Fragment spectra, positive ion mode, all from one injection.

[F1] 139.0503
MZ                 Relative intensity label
139.0502           1.00               C6H7N2O2+ precursor
121.0397           0.97               C6H5N2O+ (H2O lost)
93.0448            0.27               C5H5N2+ (CH2O2 lost)
95.0604            0.21               C5H7N2+ (CO2 lost)
97.0397            0.03               C4H5N2O+ (C2H2O lost)
84.0809            0.03
68.0496            0.03               C4H6N+ (C2HNO2 lost)
Result: C6H6N2O2, seen as [M+H]+. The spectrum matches Urocanic acid, O=C(O)C=Cc1cnc[nH]1 (MSI level 2). A positional isomer or stereoisomer could give the same spectrum. Belongs to Azoles. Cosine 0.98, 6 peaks. Retention 39 s.

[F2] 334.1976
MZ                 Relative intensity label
86.0965            1.00               C5H12N+
187.1442           0.98               C9H19N2O2+
159.0917           0.53               C10H11N2+
74.0601            0.45               C3H8NO+
215.1391           0.44               C10H19N2O3+
317.1128           0.35
132.0809           0.28               C9H10N+
84.0445            0.25               C4H6NO+
60.0447            0.25               C2H6NO+
217.0821           0.24               C8H13N2O5+
Result: Ion formula C14H28N3O6+; adduct and structure open. Retention 53 s.

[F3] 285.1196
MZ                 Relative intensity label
110.0713           1.00               C5H8N3+
285.1200           0.19               C11H17N4O5+ precursor
156.0768           0.16               C6H10N3O2+
86.0965            0.10
83.0604            0.08               C4H7N2+
93.0447            0.06               C5H5N2+
267.1085           0.06               C11H15N4O4+ (H2O lost)
70.0652            0.05
153.0612           0.04
152.0568           0.04
Result: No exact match. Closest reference: N-Acetylhistidine, CC(=O)NC(Cc1cnc[nH]1)C(=O)O ([M+H]+ 198.0873), shifted by +87.0320 (+C3H5NO2). 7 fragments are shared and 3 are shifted. That gives C11H16N4O5 ([M+H]+). The scaffold is a hypothesis. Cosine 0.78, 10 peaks. Retention 23 s.

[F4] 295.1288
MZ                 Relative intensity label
120.0807           1.00               C8H10N+
166.0862           0.42               C9H12NO2+
84.0444            0.31               C4H6NO+
86.0964            0.22
69.0700            0.12
81.0699            0.09
295.1291           0.09               C14H19N2O5+ precursor
95.0855            0.09
263.2369           0.08
245.2264           0.08
Result: C14H18N2O5, [M+H]+: Glutamylphenylalanine or an isomer (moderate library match). NC(CCC(=O)NC(Cc1ccccc1)C(=O)O)C(=O)O. (Organic acids and derivatives / Carboxylic acids and derivatives). Retention 105 s.

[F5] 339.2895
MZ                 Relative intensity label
339.2904           1.00               C21H39O3+ precursor
69.0700            0.81               C5H9+
81.0699            0.61               C6H9+
83.0856            0.53               C6H11+
55.0546            0.52               C4H7+
95.0857            0.52               C7H11+
67.0544            0.49               C5H7+
57.0702            0.33               C4H9+
97.1013            0.32               C7H13+
93.0699            0.31               C7H9+
Result: [M+H-H2O]+ of MG 18:1, C21H40O4; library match, given at the level the spectrum supports. The chain is known only by its carbons and double bonds. Class: monoacylglycerol. Retention 9 s.

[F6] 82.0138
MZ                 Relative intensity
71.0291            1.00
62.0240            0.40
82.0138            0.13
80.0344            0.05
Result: Not annotated. Retention 38 s.

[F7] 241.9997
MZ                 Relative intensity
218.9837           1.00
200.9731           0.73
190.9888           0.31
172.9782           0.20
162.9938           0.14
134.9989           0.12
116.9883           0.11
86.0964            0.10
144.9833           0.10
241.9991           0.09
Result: Unknown. Retention 68 s.

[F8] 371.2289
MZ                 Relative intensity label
173.0921           1.00               C7H13N2O3+
70.0652            0.91               C4H8N+
72.0808            0.44               C4H10N+
171.1492           0.10               C9H19N2O+
83.0603            0.05               C4H7N2+
110.0710           0.04               C5H8N3+
199.1440           0.04
55.0546            0.04
91.0576            0.04
73.0469            0.03
Result: C17H31N4O5+; most likely C17H30N4O5 as [M+H]+. No structure assigned. Retention 97 s.
Ranked candidates for C17H30N4O5 [M+H]+: 0.17 CC(C)C(N)C(=O)NC(C(=O)N1CCCC1C(=O)NCC(=O)O)C(C)C (in silico); 0.83 none of these

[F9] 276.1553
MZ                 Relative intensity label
84.0808            1.00               C5H10N+
147.1128           0.42               C6H15N2O2+ (piece *NCCCCC(N)C(=O)O)
130.0864           0.36               C6H12NO2+ (piece *CCCCC(N)C(=O)O)
84.0444            0.27               C4H6NO+
276.1556           0.18               C11H22N3O5+ precursor
130.0500           0.13               C5H8NO3+ (piece *C(=O)CCC(N)C(=O)O)
129.1023           0.07               C6H13N2O+
259.1293           0.06               C11H19N2O5+ (NH3 lost)
167.1180           0.06               C9H15N2O+
213.1232           0.05               C10H17N2O3+ (CH5NO2 lost)
Result: Level 2: C11H21N3O5 | [M+H]+ | NC(CCCCNC(=O)CCC(N)C(=O)O)C(=O)O. Compound class: Carboxylic acids and derivatives. Retention 20 s.

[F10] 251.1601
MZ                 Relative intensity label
72.0809            1.00               C4H10N+
251.1608           0.45               C10H23N2O5+ precursor
216.1233           0.23               C10H18NO4+ (H2O + NH3 lost)
198.1128           0.18               C10H16NO3+ (2 H2O + NH3 lost)
70.0652            0.16               C4H8N+
84.0809            0.15               C5H10N+
215.1394           0.12               C10H19N2O3+ (2 H2O lost)
86.0964            0.11               C5H12N+
110.0713           0.10
233.1502           0.10               C10H21N2O4+ (H2O lost)
Result: Best ion formula, uncertain: C10H23N2O5+. Retention 101 s.

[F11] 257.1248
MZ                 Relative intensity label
110.0713           1.00               C5H8N3+
257.1255           0.17               C10H17N4O4+ precursor
239.1141           0.17               C10H15N4O3+ (H2O lost)
156.0768           0.12               C6H10N3O2+
83.0604            0.07               C4H7N2+
93.0448            0.06               C5H5N2+
86.0965            0.04               C5H12N+
72.0809            0.03
70.0652            0.03
84.0808            0.02
Result: C10H17N4O4+; most likely C10H16N4O4 as [M+H]+. No structure assigned. Likely class: Carboxylic acids and derivatives. Retention 40 s.
Ranked candidates for C10H16N4O4 [M+H]+: 0.37 Histidylthreonine, CC(O)C(NC(=O)C(N)Cc1c[nH]cn1)C(=O)O; 0.07 Thr-His, CC(O)C(N)C(=O)NC(Cc1cnc[nH]1)C(=O)O; 0.56 none of these

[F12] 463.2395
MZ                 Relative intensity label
86.0965            1.00               C5H12N+
231.0978           0.70               C9H15N2O5+
203.1027           0.45               C8H15N2O4+
74.0601            0.37               C3H8NO+
140.0707           0.27               C7H10NO2+
84.0445            0.26               C4H6NO+
233.1503           0.26               C10H21N2O4+
102.0550           0.24               C4H8NO2+
215.1383           0.16               C10H19N2O3+
70.0653            0.14               C4H8N+
Result: C19H35N4O9+; most likely C19H34N4O9 as [M+H]+. No structure assigned. Likely class: Polypeptides. Retention 101 s.
Ranked candidates for C19H34N4O9 [M+H]+: 0.08 CC(C)CC(NC(=O)C(CCC(=O)O)NC(=O)C(N)C(C)O)C(=O)NC(C(=O)O)C(C)O (in silico); 0.04 CCC(C)C(NC(=O)C(CCC(=O)O)NC(=O)C(N)C(C)O)C(=O)NC(C(=O)O)C(C)O (in silico); 0.88 none of these

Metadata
Organism or sample type: Mus musculus
Mass spectrometer: Q Exactive
Study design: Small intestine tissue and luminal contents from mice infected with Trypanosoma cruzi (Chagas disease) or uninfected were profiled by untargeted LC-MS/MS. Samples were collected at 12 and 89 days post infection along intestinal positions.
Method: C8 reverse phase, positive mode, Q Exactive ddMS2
Material: small intestine contents
Treatment: uninfected control
Time: 89 days post infection
Title: Mice GIMap Small-Intestine Positive
Repository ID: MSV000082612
